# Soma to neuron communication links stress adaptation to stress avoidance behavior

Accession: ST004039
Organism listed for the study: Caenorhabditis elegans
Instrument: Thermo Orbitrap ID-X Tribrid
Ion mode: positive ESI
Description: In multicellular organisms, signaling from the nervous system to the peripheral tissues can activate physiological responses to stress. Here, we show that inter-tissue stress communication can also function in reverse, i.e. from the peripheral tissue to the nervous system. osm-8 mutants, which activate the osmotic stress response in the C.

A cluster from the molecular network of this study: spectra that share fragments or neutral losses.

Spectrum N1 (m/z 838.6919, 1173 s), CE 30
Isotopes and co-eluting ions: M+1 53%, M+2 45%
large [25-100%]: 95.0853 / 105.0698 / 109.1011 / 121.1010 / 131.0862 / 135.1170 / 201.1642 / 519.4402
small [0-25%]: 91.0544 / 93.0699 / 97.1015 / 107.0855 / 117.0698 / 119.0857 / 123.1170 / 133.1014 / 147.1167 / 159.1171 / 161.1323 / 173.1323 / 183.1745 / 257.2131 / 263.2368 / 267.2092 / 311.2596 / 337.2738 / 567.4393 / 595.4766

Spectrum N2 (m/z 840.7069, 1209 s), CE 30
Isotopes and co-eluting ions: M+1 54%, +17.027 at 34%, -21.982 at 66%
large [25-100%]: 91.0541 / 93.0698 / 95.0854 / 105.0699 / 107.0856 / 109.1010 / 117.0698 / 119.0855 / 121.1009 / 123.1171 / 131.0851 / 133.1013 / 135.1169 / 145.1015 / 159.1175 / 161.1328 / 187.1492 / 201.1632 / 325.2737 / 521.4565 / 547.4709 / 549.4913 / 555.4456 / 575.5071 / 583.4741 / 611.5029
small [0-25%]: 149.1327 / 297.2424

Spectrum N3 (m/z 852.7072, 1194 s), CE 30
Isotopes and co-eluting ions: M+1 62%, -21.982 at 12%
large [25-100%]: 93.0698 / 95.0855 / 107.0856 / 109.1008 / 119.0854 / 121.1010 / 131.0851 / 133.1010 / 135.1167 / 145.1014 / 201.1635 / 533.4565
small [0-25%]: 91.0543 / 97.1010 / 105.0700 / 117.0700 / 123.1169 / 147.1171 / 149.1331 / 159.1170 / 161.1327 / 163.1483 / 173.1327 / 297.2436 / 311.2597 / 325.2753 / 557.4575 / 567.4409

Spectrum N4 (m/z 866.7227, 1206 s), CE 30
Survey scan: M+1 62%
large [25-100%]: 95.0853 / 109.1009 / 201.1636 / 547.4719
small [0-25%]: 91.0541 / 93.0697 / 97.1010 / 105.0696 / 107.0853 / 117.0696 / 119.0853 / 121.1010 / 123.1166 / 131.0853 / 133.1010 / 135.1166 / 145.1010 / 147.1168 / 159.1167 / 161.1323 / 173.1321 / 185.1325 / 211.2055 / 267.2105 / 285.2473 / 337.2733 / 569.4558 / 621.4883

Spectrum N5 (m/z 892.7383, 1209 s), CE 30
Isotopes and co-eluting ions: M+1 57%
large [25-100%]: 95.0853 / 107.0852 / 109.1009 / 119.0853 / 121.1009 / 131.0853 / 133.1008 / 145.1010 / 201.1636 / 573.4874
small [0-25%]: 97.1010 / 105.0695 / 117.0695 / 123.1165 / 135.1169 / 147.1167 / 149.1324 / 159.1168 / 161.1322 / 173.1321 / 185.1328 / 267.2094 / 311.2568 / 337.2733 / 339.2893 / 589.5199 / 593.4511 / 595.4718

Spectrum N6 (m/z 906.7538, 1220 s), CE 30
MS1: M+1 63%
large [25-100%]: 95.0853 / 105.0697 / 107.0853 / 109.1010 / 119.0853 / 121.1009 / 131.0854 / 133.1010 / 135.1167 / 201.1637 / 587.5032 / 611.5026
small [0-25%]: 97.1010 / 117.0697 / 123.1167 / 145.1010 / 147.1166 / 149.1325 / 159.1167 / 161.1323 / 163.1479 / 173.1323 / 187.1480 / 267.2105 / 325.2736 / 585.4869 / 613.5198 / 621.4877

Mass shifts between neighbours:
N3 to N6: +54.0466, +C4H6
N3 to N5: +40.0311, +C3H4
N2 to N3: +12.0003, +C
N4 to N5: +26.0156, +C2H2
N1 to N5: +54.0464, +C4H6

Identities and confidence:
N6: [M+NH4]+ of TG 55:8, C58H96O6 (rule-based lipid annotation). Only the total of carbons and double bonds is known.
N3: Likely formula C54H90O6 ([M+NH4]+, ion C54H94NO6+). Class: Glycerolipids.
N5: Fragment formulas: 573.4874 C37H65O4+, 201.1636 C15H21+, 131.0853 C10H11+, 121.1009 C9H13+, 109.1009 C8H13+, 95.0853 C7H11+. Best ion formula, uncertain: C57H98NO6+.
N2: Likely formula C53H90O6 ([M+NH4]+, ion C53H94NO6+). Class: Glycerolipids.
N4: Lipid: TG 52:7 (C55H92O6, [M+NH4]+). Sum composition; the individual chains are not resolved.
N1: Likely formula C53H88O6 ([M+NH4]+, ion C53H92NO6+). Class: Glycerolipids.
